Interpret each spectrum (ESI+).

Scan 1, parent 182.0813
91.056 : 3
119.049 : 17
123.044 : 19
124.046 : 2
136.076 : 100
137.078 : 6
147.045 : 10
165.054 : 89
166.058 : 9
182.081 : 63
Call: [M+H]+, C9H11NO3, c1cc(CC(N)C(=O)O)ccc1O, Tyrosine [level 2]. Class: Organic acids and derivatives > Carboxylic acids and derivatives. Eluted at 38 s.
Fragment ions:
119.049 C8H7O+ loss of CH5NO2
123.044 C7H7O2+ loss of C2H5NO
136.076 C8H10NO+ loss of CH2O2
147.045 C9H7O2+ loss of H2O + NH3
165.054 C9H9O3+ loss of NH3
182.081 C9H12NO3+ precursor

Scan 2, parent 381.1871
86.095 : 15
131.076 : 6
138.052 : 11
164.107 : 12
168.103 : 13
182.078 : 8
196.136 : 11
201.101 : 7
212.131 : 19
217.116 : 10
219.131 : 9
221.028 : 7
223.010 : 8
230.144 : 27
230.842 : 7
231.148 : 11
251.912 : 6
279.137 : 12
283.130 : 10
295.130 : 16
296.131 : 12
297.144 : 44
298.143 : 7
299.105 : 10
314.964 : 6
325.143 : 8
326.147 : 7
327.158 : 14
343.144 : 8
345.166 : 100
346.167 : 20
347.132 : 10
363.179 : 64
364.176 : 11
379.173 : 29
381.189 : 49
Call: Likely formula C15H28N2O9 ([M+H]+, ion C15H29N2O9+). Class: Carboxylic acids and derivatives. (p = 0.93). Eluted at 38 s.
Fragment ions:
164.107 C10H14NO+
168.103 C9H14NO2+
212.131 C14H16N2+•
295.130 C14H19N2O5+ loss of CH10O4
297.144 C14H21N2O5+ loss of CH8O4
345.166 C15H25N2O7+ loss of 2 H2O
381.189 C15H29N2O9+ precursor

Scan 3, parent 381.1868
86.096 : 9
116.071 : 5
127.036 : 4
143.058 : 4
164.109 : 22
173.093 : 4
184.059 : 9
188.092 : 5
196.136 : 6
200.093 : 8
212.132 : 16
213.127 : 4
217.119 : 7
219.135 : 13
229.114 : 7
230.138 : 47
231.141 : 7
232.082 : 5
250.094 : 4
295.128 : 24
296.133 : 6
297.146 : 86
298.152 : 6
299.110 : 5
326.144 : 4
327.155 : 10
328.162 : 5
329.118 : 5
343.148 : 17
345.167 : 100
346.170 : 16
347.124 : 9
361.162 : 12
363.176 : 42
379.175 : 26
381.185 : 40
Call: Likely formula C15H28N2O9 ([M+H]+, ion C15H29N2O9+). Class: Carboxylic acids and derivatives. (p = 0.96). Eluted at 43 s.
Fragment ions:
86.096 C5H12N+
116.071 C5H10NO2+
188.092 C8H14NO4+
212.132 C14H16N2+•
217.119 C9H17N2O4+
219.135 C9H19N2O4+
230.138 C11H20NO4+
232.082 C9H14NO6+
297.146 C14H21N2O5+ loss of CH8O4
327.155 C15H23N2O6+ loss of 3 H2O
345.167 C15H25N2O7+ loss of 2 H2O
363.176 C15H27N2O8+ loss of H2O
381.185 C15H29N2O9+ precursor

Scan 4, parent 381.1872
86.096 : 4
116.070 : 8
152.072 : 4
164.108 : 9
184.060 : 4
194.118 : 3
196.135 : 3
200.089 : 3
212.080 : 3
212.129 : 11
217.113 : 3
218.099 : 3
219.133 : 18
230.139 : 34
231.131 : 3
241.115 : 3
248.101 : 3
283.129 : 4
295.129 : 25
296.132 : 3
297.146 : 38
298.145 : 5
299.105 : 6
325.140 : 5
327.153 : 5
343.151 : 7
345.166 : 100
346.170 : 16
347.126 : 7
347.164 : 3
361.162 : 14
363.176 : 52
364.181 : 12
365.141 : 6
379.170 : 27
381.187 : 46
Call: Likely formula C15H28N2O9 ([M+H]+, ion C15H29N2O9+). (p = 0.97). Eluted at 44 s.
Fragment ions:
116.070 C5H10NO2+
164.108 C10H14NO+
212.129 C11H18NO3+
230.139 C11H20NO4+
283.129 C13H19N2O5+ loss of C2H10O4
295.129 C14H19N2O5+ loss of CH10O4
297.146 C14H21N2O5+ loss of CH8O4
345.166 C15H25N2O7+ loss of 2 H2O
363.176 C15H27N2O8+ loss of H2O
381.187 C15H29N2O9+ precursor

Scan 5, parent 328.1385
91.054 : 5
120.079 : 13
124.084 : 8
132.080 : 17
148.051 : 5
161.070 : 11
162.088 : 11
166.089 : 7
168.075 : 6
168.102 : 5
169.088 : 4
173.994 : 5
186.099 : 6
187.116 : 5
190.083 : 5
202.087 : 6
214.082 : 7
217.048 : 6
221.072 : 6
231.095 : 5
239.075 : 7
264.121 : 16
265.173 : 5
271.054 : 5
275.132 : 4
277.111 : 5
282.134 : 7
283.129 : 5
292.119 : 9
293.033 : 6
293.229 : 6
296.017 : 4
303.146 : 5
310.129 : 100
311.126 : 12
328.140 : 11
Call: The ion is C15H22NO7+. (p = 0.94). Eluted at 70 s.
Fragment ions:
91.054 C7H7+
168.102 C9H14NO2+
202.087 C12H12NO2+
282.134 C14H20NO5+ loss of CH2O2
292.119 C15H18NO5+ loss of 2 H2O
310.129 C15H20NO6+ loss of H2O
328.140 C15H22NO7+ precursor

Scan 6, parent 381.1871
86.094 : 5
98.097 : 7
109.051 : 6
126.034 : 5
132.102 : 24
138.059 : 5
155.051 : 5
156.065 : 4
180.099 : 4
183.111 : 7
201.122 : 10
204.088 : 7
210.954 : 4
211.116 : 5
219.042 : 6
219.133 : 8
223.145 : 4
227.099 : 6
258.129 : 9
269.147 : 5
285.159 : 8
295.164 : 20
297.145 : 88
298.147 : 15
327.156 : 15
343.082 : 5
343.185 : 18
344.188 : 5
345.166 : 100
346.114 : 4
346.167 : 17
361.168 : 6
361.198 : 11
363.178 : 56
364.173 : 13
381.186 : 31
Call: Likely formula C15H28N2O9 ([M+H]+, ion C15H29N2O9+). Class: Carboxylic acids and derivatives. (p = 0.94). Eluted at 101 s.
Fragment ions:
98.097 C6H12N+
132.102 C6H14NO2+
156.065 C7H10NO3+
204.088 C8H14NO5+
223.145 C12H19N2O2+
297.145 C14H21N2O5+ loss of CH8O4
327.156 C15H23N2O6+ loss of 3 H2O
345.166 C15H25N2O7+ loss of 2 H2O
363.178 C15H27N2O8+ loss of H2O
381.186 C15H29N2O9+ precursor

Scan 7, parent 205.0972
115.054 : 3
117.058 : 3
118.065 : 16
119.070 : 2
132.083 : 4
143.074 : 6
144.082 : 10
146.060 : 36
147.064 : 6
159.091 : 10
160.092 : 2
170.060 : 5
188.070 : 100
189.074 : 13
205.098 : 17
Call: C11H12N2O2, seen as [M+H]+. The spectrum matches Tryptophan, NC(Cc1c[nH]c2ccccc12)C(=O)O (MSI level 2). The isomer O=C(O)CNCc1c[nH]c2ccccc12 fits about as well. Belongs to Indoles and derivatives. Eluted at 128 s.
Fragment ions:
115.054 C9H7+ loss of C2H6N2O2
118.065 C8H8N+ loss of C3H5NO2
146.060 C9H8NO+ loss of C2H5NO
159.091 C10H11N2+ loss of CH2O2
170.060 C11H8NO+ loss of H2O + NH3
188.070 C11H10NO2+ loss of NH3
205.098 C11H13N2O2+ precursor

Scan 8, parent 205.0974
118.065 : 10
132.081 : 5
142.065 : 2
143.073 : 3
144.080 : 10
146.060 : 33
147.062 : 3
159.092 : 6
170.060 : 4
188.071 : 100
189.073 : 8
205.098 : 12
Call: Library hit: Tryptophan; C11H12N2O2; [M+H]+; NC(Cc1c[nH]c2ccccc12)C(=O)O. The spectrum does not separate it from O=C(O)CNCc1c[nH]c2ccccc12. Eluted at 130 s.
Fragment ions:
118.065 C8H8N+ loss of C3H5NO2
132.081 C9H10N+ loss of C2H3NO2
142.065 C10H8N+ loss of CH5NO2
144.080 C10H10N+ loss of CH3NO2
146.060 C9H8NO+ loss of C2H5NO
159.092 C10H11N2+ loss of CH2O2
170.060 C11H8NO+ loss of H2O + NH3
188.071 C11H10NO2+ loss of NH3
205.098 C11H13N2O2+ precursor

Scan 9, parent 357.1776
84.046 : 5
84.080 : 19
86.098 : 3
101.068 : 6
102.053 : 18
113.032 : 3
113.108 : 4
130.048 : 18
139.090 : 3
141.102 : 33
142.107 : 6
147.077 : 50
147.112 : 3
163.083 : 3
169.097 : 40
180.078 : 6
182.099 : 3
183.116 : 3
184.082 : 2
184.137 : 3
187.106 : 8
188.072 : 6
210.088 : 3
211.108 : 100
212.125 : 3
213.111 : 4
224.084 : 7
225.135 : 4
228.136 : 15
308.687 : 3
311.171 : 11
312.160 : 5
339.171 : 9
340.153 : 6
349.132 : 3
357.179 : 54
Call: Likely formula C15H24N4O6 ([M+H]+, ion C15H25N4O6+). Class: Carboxylic acids and derivatives. (p = 0.96). Eluted at 131 s.
Fragment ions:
84.046 C4H6NO+
141.102 C7H13N2O+
147.077 C5H11N2O3+
169.097 C8H13N2O2+
180.078 C8H10N3O2+
211.108 C10H15N2O3+
357.179 C15H25N4O6+ precursor
Structure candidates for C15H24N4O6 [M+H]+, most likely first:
CC(C)CC1NC(=O)C(CC(=O)NC(CCC(N)=O)C(=O)O)NC1=O (in silico) (0.12)
other (0.88)

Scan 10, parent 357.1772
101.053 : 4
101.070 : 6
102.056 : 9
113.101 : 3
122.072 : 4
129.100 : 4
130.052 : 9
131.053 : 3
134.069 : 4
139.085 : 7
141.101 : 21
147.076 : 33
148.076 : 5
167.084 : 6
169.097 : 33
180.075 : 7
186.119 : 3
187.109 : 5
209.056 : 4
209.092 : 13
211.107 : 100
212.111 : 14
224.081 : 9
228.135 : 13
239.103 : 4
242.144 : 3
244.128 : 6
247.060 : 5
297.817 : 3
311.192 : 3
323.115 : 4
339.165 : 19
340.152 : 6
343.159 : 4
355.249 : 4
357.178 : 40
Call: Likely formula C15H24N4O6 ([M+H]+, ion C15H25N4O6+). (p = 0.94). Eluted at 133 s.
Fragment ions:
147.076 C5H11N2O3+
148.076 C9H10NO+
169.097 C8H13N2O2+
209.092 C10H13N2O3+
211.107 C10H15N2O3+
228.135 C10H18N3O3+
239.103 C11H15N2O4+
357.178 C15H25N4O6+ precursor
Structure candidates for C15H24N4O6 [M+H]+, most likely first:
CC(C)CC1NC(=O)C(CC(=O)NC(CCC(N)=O)C(=O)O)NC1=O (in silico) (0.12)
other (0.88)

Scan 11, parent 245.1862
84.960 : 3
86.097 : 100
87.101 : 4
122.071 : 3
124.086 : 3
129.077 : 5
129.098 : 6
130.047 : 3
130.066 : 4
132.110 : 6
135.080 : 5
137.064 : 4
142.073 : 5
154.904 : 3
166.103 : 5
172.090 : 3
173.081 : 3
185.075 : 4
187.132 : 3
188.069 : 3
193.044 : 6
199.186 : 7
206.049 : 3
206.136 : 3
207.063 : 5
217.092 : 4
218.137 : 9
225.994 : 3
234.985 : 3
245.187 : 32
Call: Likely formula C12H24N2O3 ([M+H]+, ion C12H25N2O3+). Class: Carboxylic acids and derivatives. (p = 0.94). Eluted at 157 s.
Fragment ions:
86.097 C5H12N+
130.066 C9H8N+
135.080 C9H11O+
245.187 C12H25N2O3+ precursor
Structure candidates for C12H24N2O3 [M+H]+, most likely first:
Leucylleucine, CC(C)CC(N)C(=O)NC(CC(C)C)C(=O)O (0.12)
H-Leu-Ile-OH, CCC(C)C(NC(=O)C(N)CC(C)C)C(=O)O (0.09)
H-Ile-Leu-OH, CCC(C)C(N)C(=O)NC(CC(C)C)C(=O)O (0.05)
other (0.74)

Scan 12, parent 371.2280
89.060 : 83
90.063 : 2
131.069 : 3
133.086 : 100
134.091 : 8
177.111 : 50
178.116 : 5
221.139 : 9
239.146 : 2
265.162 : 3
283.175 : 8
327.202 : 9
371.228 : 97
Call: Best structure, with high confidence: Octaethylene glycol, OCCOCCOCCOCCOCCOCCOCCOCCO (C16H34O9, [M+H]+). (p = 0.90). Eluted at 161 s.
Fragment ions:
89.060 C4H9O2+
133.086 C6H13O3+
177.111 C8H17O4+
221.139 C10H21O5+
283.175 C12H27O7+ loss of C4H8O2
327.202 C14H31O8+ loss of C2H4O
371.228 C16H35O9+ precursor
Structure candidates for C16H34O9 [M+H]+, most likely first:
Octaethylene glycol, OCCOCCOCCOCCOCCOCCOCCOCCO (0.90)
other (0.10)

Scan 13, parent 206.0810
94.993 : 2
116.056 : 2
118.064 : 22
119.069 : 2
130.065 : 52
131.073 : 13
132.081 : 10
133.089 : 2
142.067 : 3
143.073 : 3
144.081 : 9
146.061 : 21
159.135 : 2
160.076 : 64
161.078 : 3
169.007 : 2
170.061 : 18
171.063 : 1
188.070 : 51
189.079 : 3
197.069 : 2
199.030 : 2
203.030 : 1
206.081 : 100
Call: Indolelactic acid, C11H11NO3, [M+H]+, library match (level 2). SMILES c1cccc2c(CC(O)C(=O)O)c[nH]c12. Eluted at 182 s.
Fragment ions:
118.064 C8H8N+ loss of C3H4O3
130.065 C9H8N+ indolylmethyl (quinolinium)
131.073 C9H9N+•
132.081 C9H10N+ loss of C2H2O3
144.081 C10H10N+ loss of CH2O3
160.076 C10H10NO+ loss of CH2O2
170.061 C11H8NO+ loss of 2 H2O
188.070 C11H10NO2+ loss of H2O
206.081 C11H12NO3+ precursor

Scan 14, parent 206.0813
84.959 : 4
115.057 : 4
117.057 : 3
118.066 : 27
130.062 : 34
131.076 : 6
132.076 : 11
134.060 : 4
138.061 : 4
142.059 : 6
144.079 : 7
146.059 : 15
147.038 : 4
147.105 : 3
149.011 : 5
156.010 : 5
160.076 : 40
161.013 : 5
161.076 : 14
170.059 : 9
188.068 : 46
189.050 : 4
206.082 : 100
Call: [M+H]+, C11H11NO3, O=C(O)C(O)Cc1c[nH]c2ccccc12, Indolelactic acid [level 2]. Eluted at 183 s.
Fragment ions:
160.076 C10H10NO+ loss of CH2O2
206.082 C11H12NO3+ precursor

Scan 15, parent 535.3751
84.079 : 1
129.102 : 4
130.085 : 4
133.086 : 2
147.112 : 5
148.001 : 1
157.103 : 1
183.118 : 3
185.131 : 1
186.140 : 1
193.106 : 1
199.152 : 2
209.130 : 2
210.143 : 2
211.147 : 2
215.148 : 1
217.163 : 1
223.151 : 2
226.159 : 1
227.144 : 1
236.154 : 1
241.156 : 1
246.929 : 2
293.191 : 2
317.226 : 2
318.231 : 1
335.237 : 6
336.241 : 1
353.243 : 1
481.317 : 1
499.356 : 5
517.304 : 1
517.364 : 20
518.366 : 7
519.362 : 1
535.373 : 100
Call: Likely formula C30H50N2O6 ([M+H]+, ion C30H51N2O6+). Class: Steroids and steroid derivatives. (p = 0.92). Eluted at 228 s.
Fragment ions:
129.102 C6H13N2O+
147.112 C6H15N2O2+
183.118 C14H15+
226.159 C16H20N+
227.144 C16H19O+
241.156 C12H21N2O3+
293.191 C21H25O+
353.243 C19H33N2O4+
517.364 C30H49N2O5+ loss of H2O
535.373 C30H51N2O6+ precursor
Structure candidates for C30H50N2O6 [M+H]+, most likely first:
CC(CCC(=O)NC(CCCCN)C(=O)O)C1CCC2C3C(=O)CC4CC(O)CCC4(C)C3CC(O)C12C (in silico) (0.18)
other (0.82)

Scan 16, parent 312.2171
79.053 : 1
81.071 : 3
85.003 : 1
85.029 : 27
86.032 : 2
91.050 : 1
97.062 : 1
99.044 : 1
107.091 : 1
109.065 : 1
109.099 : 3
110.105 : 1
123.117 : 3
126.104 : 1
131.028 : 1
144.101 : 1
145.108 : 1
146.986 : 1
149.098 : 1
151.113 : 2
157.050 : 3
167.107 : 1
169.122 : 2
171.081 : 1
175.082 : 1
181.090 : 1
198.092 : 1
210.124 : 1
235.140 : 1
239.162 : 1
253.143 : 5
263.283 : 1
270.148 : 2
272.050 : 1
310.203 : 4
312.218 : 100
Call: [M+H]+ of CAR 10:2, C17H29NO4 (rule-based lipid annotation). Eluted at 236 s.
Fragment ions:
85.029 C4H5O2+
123.117 C9H15+
157.050 C7H9O4+
169.122 C10H17O2+
312.218 C17H30NO4+ precursor

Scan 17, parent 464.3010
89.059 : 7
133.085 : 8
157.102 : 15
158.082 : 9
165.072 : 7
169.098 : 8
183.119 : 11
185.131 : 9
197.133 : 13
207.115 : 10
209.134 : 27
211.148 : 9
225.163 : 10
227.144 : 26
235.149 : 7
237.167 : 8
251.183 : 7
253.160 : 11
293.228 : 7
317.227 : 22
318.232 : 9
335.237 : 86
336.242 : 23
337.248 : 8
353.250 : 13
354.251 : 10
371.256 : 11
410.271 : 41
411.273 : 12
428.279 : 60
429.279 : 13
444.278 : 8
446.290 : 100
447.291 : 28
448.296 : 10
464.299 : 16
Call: Likely formula C26H41NO6 ([M+H]+, ion C26H42NO6+). (p = 0.94). Eluted at 245 s.
Fragment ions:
157.102 C12H13+
158.082 C7H12NO3+
197.133 C15H17+
211.148 C16H19+
227.144 C16H19O+
235.149 C18H19+
253.160 C18H21O+
317.227 C24H29+
335.237 C24H31O+
410.271 C26H36NO3+ loss of 3 H2O
428.279 C26H38NO4+ loss of 2 H2O
446.290 C26H40NO5+ loss of H2O
464.299 C26H42NO6+ precursor
Structure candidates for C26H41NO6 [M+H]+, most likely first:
7-oxo-glycodeoxycholate, CC(CCC(=O)NCC(=O)O)C1CCC2C3C(=O)CC4CC(O)CCC4(C)C3CC(O)C12C (0.44)
other (0.56)

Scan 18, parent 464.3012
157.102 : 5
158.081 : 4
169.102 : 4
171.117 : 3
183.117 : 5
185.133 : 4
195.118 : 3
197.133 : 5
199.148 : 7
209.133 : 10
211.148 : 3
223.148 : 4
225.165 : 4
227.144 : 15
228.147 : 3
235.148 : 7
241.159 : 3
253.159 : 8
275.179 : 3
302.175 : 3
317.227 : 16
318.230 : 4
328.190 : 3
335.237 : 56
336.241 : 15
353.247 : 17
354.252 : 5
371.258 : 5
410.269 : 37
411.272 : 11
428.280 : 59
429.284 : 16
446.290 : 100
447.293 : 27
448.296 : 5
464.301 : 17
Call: The ion is C26H42NO6+. Class: Steroids and steroid derivatives. (p = 1.00). Eluted at 246 s.
Fragment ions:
157.102 C12H13+
169.102 C13H13+
183.117 C14H15+
197.133 C15H17+
199.148 C15H19+
209.133 C16H17+
223.148 C17H19+
227.144 C16H19O+
235.148 C18H19+
253.159 C18H21O+
317.227 C24H29+
335.237 C24H31O+
353.247 C24H33O2+
371.258 C24H35O3+ loss of C2H7NO3
410.269 C26H36NO3+ loss of 3 H2O
428.280 C26H38NO4+ loss of 2 H2O
446.290 C26H40NO5+ loss of H2O
464.301 C26H42NO6+ precursor

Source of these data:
Organism or sample type: Homo sapiens
Mass spectrometer: maXis impact HD
Study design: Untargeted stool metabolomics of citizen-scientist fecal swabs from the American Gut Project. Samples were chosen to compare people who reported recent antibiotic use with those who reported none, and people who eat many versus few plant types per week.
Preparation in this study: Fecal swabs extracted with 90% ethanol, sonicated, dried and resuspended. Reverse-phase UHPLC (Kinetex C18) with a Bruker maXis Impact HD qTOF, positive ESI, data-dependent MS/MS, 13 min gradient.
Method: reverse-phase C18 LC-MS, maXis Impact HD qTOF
Extract: 90% ethanol-water
Material: stool (fecal swab)
Study: American Gut Phase 1 - Metabolomics
Keywords: human, stool, fecal, metabolome
MassIVE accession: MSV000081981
